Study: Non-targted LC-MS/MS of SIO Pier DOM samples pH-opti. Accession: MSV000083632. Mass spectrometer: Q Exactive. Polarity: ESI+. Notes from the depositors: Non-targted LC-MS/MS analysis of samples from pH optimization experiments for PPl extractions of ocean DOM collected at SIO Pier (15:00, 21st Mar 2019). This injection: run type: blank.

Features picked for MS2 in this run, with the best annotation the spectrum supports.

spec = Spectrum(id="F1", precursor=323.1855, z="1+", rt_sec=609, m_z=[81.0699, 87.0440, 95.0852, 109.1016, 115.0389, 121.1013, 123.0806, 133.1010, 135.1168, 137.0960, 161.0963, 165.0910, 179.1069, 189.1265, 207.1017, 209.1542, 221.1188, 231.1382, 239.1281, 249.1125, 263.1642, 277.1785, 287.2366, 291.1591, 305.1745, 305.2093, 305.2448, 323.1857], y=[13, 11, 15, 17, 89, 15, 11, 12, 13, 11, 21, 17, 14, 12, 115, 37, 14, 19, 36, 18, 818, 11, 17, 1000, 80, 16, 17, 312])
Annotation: Likely formula C18H26O5 ([M+H]+, ion C18H27O5+). Confidence 0.97.
Assigned peaks: m/z 115.0389 C5H7O3+ | m/z 207.1017 C12H15O3+ | m/z 263.1642 C16H23O3+ | m/z 291.1591 C17H23O4+ | m/z 305.1745 C18H25O4+ | m/z 323.1857 precursor

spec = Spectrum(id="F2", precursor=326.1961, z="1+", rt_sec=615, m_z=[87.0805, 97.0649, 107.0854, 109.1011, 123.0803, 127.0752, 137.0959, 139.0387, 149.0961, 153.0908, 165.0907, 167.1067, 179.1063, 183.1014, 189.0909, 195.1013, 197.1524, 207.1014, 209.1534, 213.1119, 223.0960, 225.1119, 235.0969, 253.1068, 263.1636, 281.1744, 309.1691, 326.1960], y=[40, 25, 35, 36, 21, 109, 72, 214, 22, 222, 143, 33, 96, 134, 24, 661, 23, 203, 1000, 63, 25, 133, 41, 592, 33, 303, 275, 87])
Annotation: Likely formula C17H24O5 ([M+NH4]+, ion C17H28NO5+). Confidence 0.87.
Assigned peaks: m/z 127.0752 C7H11O2+ | m/z 137.0959 C9H13O+ | m/z 139.0387 C7H7O3+ | m/z 153.0908 C9H13O2+ | m/z 165.0907 C10H13O2+ | m/z 179.1063 C11H15O2+ | m/z 183.1014 C10H15O3+ | m/z 195.1013 C11H15O3+ | m/z 207.1014 C12H15O3+ | m/z 209.1534 C13H21O2+ | m/z 213.1119 C11H17O4+ | m/z 225.1119 C12H17O4+ | m/z 253.1068 C13H17O5+ | m/z 281.1744 C16H25O4+ | m/z 309.1691 C17H25O5+ | m/z 326.1960 precursor

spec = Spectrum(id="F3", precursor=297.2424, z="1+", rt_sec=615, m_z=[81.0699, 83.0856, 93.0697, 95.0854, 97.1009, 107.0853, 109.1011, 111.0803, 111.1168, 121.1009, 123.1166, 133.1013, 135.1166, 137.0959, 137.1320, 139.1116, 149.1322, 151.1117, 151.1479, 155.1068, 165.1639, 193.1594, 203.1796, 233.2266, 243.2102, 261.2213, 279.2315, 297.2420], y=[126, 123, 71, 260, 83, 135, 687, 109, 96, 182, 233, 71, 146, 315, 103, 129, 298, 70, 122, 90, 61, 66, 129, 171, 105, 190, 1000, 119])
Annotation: Likely formula C18H32O3 ([M+H]+, ion C18H33O3+). Confidence 0.76.
Assigned peaks: m/z 81.0699 C6H9+ | m/z 83.0856 C6H11+ | m/z 93.0697 C7H9+ | m/z 95.0854 C7H11+ | m/z 97.1009 C7H13+ | m/z 107.0853 C8H11+ | m/z 109.1011 C8H13+ | m/z 111.0803 C7H11O+ | m/z 111.1168 C8H15+ | m/z 121.1009 C9H13+ | m/z 123.1166 C9H15+ | m/z 133.1013 C10H13+ | m/z 135.1166 C10H15+ | m/z 137.0959 C9H13O+ | m/z 137.1320 C10H17+ | m/z 139.1116 C9H15O+ | m/z 149.1322 C11H17+ | m/z 151.1117 C10H15O+ | m/z 151.1479 C11H19+ | m/z 155.1068 C9H15O2+ | m/z 165.1639 C12H21+ | m/z 193.1594 C13H21O+ | m/z 203.1796 C15H23+ | m/z 233.2266 C17H29+ | m/z 243.2102 C18H27+ | m/z 261.2213 C18H29O+ | m/z 279.2315 C18H31O2+ | m/z 297.2420 precursor

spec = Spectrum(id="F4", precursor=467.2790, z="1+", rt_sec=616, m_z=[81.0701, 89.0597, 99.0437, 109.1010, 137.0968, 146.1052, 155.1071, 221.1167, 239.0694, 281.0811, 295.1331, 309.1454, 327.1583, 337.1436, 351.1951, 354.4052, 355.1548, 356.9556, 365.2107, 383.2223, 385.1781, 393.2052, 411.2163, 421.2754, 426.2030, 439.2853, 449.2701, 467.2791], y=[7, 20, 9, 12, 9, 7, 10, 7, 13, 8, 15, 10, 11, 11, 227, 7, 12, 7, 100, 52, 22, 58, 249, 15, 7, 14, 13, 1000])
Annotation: The ion is C29H39O5+. Confidence 0.90.
Assigned peaks: m/z 109.1010 C8H13+ | m/z 155.1071 C9H15O2+ | m/z 239.0694 C15H11O3+ | m/z 295.1331 C19H19O3+ | m/z 327.1583 C20H23O4+ | m/z 337.1436 C21H21O4+ | m/z 351.1951 C23H27O3+ | m/z 355.1548 C21H23O5+ | m/z 365.2107 C24H29O3+ | m/z 383.2223 C24H31O4+ | m/z 393.2052 C25H29O4+ | m/z 411.2163 C25H31O5+ | m/z 439.2853 C28H39O4+ | m/z 467.2791 precursor

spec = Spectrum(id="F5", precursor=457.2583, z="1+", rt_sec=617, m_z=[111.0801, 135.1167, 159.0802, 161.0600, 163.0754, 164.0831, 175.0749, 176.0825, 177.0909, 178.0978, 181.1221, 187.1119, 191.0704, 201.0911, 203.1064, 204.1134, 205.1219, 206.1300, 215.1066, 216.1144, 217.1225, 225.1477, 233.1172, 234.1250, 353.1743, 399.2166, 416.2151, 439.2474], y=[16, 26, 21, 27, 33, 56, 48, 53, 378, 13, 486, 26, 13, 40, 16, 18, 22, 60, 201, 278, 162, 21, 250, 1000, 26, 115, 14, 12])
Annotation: Ion formula probably C27H37O6+. Confidence 0.51.
Assigned peaks: m/z 175.0749 C11H11O2+ | m/z 177.0909 C11H13O2+ | m/z 181.1221 C11H17O2+ | m/z 201.0911 C13H13O2+ | m/z 215.1066 C14H15O2+ | m/z 216.1144 C14H16O2+• | m/z 217.1225 C14H17O2+ | m/z 233.1172 C14H17O3+ | m/z 234.1250 C14H18O3+• | m/z 399.2166 C24H31O5+

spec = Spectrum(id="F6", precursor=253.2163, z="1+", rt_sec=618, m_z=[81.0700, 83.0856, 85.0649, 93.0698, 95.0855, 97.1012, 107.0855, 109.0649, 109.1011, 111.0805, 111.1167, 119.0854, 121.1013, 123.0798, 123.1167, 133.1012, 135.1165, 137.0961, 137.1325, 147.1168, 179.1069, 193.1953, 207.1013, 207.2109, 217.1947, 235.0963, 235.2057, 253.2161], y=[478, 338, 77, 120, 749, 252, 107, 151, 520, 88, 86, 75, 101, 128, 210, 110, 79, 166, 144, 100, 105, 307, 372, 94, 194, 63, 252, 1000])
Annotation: The ion is C16H29O2+. Likely class: Fatty Acyls. Confidence 1.00.
Assigned peaks: m/z 81.0700 C6H9+ | m/z 83.0856 C6H11+ | m/z 85.0649 C5H9O+ | m/z 93.0698 C7H9+ | m/z 95.0855 C7H11+ | m/z 97.1012 C7H13+ | m/z 107.0855 C8H11+ | m/z 109.0649 C7H9O+ | m/z 109.1011 C8H13+ | m/z 111.0805 C7H11O+ | m/z 111.1167 C8H15+ | m/z 119.0854 C9H11+ | m/z 121.1013 C9H13+ | m/z 123.0798 C8H11O+ | m/z 123.1167 C9H15+ | m/z 133.1012 C10H13+ | m/z 135.1165 C10H15+ | m/z 137.0961 C9H13O+ | m/z 137.1325 C10H17+ | m/z 193.1953 C14H25+ | m/z 207.2109 C15H27+ | m/z 217.1947 C16H25+ | m/z 235.2057 C16H27O+ | m/z 253.2161 precursor

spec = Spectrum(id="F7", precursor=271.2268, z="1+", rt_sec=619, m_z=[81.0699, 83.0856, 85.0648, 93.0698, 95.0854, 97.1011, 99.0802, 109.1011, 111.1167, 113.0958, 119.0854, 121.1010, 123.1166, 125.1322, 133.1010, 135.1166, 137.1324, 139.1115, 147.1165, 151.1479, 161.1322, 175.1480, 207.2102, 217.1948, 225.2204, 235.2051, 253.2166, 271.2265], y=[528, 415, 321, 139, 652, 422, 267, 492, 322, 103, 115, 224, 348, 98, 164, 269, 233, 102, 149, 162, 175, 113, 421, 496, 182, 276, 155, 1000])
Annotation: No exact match. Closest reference: 12-Hydroxy lauric acid, O=C(O)CCCCCCCCCCCO ([M+H]+ 217.1798), shifted by +54.0470 (+C4H6). That gives C16H30O3 ([M+H]+). The link is tentative.
Assigned peaks: m/z 81.0699 C6H9+ | m/z 83.0856 C6H11+ | m/z 85.0648 C5H9O+ | m/z 93.0698 C7H9+ | m/z 95.0854 C7H11+ | m/z 97.1011 C7H13+ | m/z 99.0802 C6H11O+ | m/z 109.1011 C8H13+ | m/z 111.1167 C8H15+ | m/z 113.0958 C7H13O+ | m/z 121.1010 C9H13+ | m/z 123.1166 C9H15+ | m/z 125.1322 C9H17+ | m/z 133.1010 C10H13+ | m/z 135.1166 C10H15+ | m/z 137.1324 C10H17+ | m/z 139.1115 C9H15O+ | m/z 147.1165 C11H15+ | m/z 151.1479 C11H19+ | m/z 175.1480 C13H19+ | m/z 217.1948 C16H25+ | m/z 235.2051 C16H27O+ | m/z 253.2166 C16H29O2+ | m/z 271.2265 precursor

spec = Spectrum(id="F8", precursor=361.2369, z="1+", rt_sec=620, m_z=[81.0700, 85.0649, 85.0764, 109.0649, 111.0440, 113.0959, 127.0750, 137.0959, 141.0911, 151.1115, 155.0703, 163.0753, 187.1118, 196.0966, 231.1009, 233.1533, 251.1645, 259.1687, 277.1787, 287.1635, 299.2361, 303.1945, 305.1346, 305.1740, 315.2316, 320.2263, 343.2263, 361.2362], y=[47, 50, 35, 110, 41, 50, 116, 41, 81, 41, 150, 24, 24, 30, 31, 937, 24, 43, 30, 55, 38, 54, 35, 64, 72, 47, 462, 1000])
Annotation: The ion is C22H33O4+. Confidence 0.98.
Assigned peaks: m/z 81.0700 C6H9+ | m/z 85.0649 C5H9O+ | m/z 109.0649 C7H9O+ | m/z 111.0440 C6H7O2+ | m/z 113.0959 C7H13O+ | m/z 127.0750 C7H11O2+ | m/z 137.0959 C9H13O+ | m/z 141.0911 C8H13O2+ | m/z 151.1115 C10H15O+ | m/z 155.0703 C8H11O3+ | m/z 233.1533 C15H21O2+ | m/z 259.1687 C17H23O2+ | m/z 287.1635 C18H23O3+ | m/z 299.2361 C21H31O+ | m/z 303.1945 C19H27O3+ | m/z 305.1740 C18H25O4+ | m/z 315.2316 C21H31O2+ | m/z 343.2263 C22H31O3+ | m/z 361.2362 precursor

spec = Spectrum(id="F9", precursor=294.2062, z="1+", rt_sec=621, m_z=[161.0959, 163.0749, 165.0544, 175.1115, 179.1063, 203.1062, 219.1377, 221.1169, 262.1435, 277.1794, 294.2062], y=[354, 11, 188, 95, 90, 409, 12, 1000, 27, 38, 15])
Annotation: The ion is C17H28NO3+. Likely class: Benzene and substituted derivatives. Confidence 1.00.
Assigned peaks: m/z 161.0959 C11H13O+ | m/z 165.0544 C9H9O3+ | m/z 175.1115 C12H15O+ | m/z 179.1063 C11H15O2+ | m/z 221.1169 C13H17O3+ | m/z 294.2062 precursor

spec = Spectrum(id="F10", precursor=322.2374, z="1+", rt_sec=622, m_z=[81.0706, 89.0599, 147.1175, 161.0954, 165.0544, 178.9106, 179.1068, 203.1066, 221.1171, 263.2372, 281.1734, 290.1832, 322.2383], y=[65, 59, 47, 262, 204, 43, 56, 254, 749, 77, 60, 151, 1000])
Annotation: The ion is C19H32NO3+. Confidence 0.99.
Assigned peaks: m/z 81.0706 C6H9+ | m/z 147.1175 C11H15+ | m/z 161.0954 C11H13O+ | m/z 165.0544 C9H9O3+ | m/z 179.1068 C11H15O2+ | m/z 221.1171 C13H17O3+ | m/z 263.2372 C18H31O+ | m/z 322.2383 precursor

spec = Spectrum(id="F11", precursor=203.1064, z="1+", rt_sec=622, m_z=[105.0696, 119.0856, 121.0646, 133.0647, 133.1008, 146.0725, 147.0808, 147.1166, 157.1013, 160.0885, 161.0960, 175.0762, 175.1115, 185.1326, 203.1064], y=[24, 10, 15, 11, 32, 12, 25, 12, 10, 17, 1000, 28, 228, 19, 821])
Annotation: The ion is C13H15O2+. Confidence 1.00. Co-elutes with F9, which gives this ion as a fragment: possibly formed in the source.
Assigned peaks: m/z 161.0960 C11H13O+ | m/z 175.1115 C12H15O+ | m/z 203.1064 precursor

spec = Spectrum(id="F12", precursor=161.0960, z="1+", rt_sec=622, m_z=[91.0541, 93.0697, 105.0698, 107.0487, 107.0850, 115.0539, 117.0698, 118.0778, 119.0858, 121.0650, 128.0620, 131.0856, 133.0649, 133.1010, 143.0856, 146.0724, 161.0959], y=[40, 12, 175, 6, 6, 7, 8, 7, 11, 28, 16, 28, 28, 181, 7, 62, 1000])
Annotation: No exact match. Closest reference: 4-Phenyl-3-buten-2-one, CC(=O)C=Cc1ccccc1 ([M+H]+ 147.0804), shifted by +14.0157 (+CH2). So [M+H]+ of C11H12O. Probably one more CH2 (methylated form or homolog); the site is not known. Treat the relationship as a lead only. May be an in-source fragment of F9.
Assigned peaks: m/z 91.0541 C7H7+ | m/z 93.0697 C7H9+ | m/z 105.0698 C8H9+ | m/z 107.0487 C7H7O+ | m/z 107.0850 C8H11+ | m/z 115.0539 C9H7+ | m/z 117.0698 C9H9+ | m/z 119.0858 C9H11+ | m/z 121.0650 C8H9O+ | m/z 131.0856 C10H11+ | m/z 133.1010 C10H13+ | m/z 143.0856 C11H11+ | m/z 146.0724 C10H10O+• | m/z 161.0959 precursor

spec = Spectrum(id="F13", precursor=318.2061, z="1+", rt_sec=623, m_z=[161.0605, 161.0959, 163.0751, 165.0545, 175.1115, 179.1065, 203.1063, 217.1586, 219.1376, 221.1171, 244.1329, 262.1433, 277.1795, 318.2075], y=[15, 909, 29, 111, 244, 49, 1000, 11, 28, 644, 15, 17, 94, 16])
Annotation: The ion is C19H28NO3+. Confidence 0.99.
Assigned peaks: m/z 161.0959 C11H13O+ | m/z 165.0545 C9H9O3+ | m/z 175.1115 C12H15O+ | m/z 179.1065 C11H15O2+ | m/z 203.1063 C13H15O2+ | m/z 221.1171 C13H17O3+ | m/z 277.1795 C17H25O3+ | m/z 318.2075 precursor

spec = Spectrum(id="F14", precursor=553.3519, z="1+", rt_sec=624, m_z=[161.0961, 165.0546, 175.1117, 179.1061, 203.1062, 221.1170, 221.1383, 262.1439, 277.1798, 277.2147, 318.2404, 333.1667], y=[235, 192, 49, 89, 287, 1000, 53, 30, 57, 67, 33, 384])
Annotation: Unassigned.

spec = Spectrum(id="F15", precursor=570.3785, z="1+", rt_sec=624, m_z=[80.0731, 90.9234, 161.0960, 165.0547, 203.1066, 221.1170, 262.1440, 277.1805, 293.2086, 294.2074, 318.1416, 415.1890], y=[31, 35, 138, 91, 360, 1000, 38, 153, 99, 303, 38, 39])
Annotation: Unknown.

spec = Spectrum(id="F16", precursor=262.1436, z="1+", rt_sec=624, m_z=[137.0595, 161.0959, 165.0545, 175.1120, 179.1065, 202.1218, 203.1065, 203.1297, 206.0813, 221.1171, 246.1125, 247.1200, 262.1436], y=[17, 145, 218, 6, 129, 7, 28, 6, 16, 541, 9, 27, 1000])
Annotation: The ion is C15H20NO3+. Confidence 0.99.
Assigned peaks: m/z 161.0959 C11H13O+ | m/z 165.0545 C9H9O3+ | m/z 179.1065 C11H15O2+ | m/z 203.1065 C13H15O2+ | m/z 221.1171 C13H17O3+ | m/z 262.1436 precursor

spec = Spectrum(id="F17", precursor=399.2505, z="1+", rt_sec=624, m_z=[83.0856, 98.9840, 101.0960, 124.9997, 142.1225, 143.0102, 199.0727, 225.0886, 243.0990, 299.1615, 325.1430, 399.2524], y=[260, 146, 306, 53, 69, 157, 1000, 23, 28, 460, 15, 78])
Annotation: [M+H]+ of Tri(butoxyethyl)phosphate (C18H39O7P); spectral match. CCCCOCCOP(=O)(OCCOCCCC)OCCOCCCC.
Assigned peaks: m/z 83.0856 C6H11+ | m/z 98.9840 H4O4P+ | m/z 101.0960 C6H13O+ from *CCOCCCC | m/z 124.9997 C2H6O4P+ | m/z 143.0102 C2H8O5P+ | m/z 199.0727 C6H16O5P+ | m/z 225.0886 C8H18O5P+ | m/z 243.0990 C8H20O6P+ | m/z 299.1615 C12H28O6P+ from *OP(=O)(OCCOCCCC)OCCOCCCC | m/z 399.2524 precursor

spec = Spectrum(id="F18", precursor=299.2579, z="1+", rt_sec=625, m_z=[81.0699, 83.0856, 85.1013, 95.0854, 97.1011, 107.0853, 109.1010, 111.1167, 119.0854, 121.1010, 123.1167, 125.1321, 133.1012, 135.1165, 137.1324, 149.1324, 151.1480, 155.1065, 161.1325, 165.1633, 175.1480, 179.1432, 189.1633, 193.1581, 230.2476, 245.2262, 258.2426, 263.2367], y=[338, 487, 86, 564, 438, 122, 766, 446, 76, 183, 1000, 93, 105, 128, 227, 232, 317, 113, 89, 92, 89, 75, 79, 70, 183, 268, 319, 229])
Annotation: The ion is C18H35O3+. Confidence 1.00.
Assigned peaks: m/z 81.0699 C6H9+ | m/z 83.0856 C6H11+ | m/z 85.1013 C6H13+ | m/z 95.0854 C7H11+ | m/z 97.1011 C7H13+ | m/z 107.0853 C8H11+ | m/z 109.1010 C8H13+ | m/z 111.1167 C8H15+ | m/z 119.0854 C9H11+ | m/z 121.1010 C9H13+ | m/z 123.1167 C9H15+ | m/z 125.1321 C9H17+ | m/z 133.1012 C10H13+ | m/z 135.1165 C10H15+ | m/z 137.1324 C10H17+ | m/z 149.1324 C11H17+ | m/z 151.1480 C11H19+ | m/z 155.1065 C9H15O2+ | m/z 161.1325 C12H17+ | m/z 165.1633 C12H21+ | m/z 245.2262 C18H29+ | m/z 263.2367 C18H31O+

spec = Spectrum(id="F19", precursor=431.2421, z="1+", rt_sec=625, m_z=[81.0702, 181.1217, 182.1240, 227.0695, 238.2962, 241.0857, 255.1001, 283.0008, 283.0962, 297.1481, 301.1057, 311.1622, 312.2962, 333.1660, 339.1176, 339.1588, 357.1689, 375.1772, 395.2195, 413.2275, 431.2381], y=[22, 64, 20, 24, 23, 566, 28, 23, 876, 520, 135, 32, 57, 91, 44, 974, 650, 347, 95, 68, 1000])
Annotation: Unassigned.

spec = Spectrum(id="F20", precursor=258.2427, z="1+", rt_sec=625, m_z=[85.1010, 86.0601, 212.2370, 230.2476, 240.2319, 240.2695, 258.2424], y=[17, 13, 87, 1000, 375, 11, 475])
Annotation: The ion is C15H32NO2+. Confidence 1.00.
Assigned peaks: m/z 212.2370 C14H30N+ | m/z 230.2476 C14H32NO+ | m/z 240.2319 C15H30NO+ | m/z 258.2424 precursor

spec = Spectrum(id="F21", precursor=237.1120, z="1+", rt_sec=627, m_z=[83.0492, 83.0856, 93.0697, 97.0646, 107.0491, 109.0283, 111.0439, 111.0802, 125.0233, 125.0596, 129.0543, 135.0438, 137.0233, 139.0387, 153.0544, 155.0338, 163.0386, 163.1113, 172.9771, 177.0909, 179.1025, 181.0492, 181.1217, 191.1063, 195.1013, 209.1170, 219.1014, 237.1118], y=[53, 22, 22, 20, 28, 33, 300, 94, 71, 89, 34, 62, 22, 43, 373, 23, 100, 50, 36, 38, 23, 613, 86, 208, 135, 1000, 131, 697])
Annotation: The ion is C13H17O4+. Confidence 0.99.
Assigned peaks: m/z 83.0492 C5H7O+ | m/z 111.0439 C6H7O2+ | m/z 111.0802 C7H11O+ | m/z 125.0233 C6H5O3+ | m/z 125.0596 C7H9O2+ | m/z 135.0438 C8H7O2+ | m/z 139.0387 C7H7O3+ | m/z 153.0544 C8H9O3+ | m/z 163.0386 C9H7O3+ | m/z 163.1113 C11H15O+ | m/z 181.0492 C9H9O4+ | m/z 181.1217 C11H17O2+ | m/z 191.1063 C12H15O2+ | m/z 195.1013 C11H15O3+ | m/z 209.1170 C12H17O3+ | m/z 219.1014 C13H15O3+ | m/z 237.1118 precursor

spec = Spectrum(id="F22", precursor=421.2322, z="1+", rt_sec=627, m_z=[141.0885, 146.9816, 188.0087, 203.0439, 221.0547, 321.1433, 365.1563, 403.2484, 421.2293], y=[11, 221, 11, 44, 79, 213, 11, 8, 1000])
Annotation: C18H39O7P, seen as [M+Na]+. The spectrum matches Tri(butoxyethyl)phosphate, CCCCOCCOP(=O)(OCCOCCCC)OCCOCCCC (MSI level 2). Compound class: Organic phosphoric acids and derivatives.
Assigned peaks: m/z 141.0885 C6H14NaO2+ | m/z 146.9816 C2H5NaO4P+ | m/z 203.0439 C6H13NaO4P+ | m/z 221.0547 C6H15NaO5P+ | m/z 321.1433 C12H27NaO6P+ | m/z 421.2293 precursor
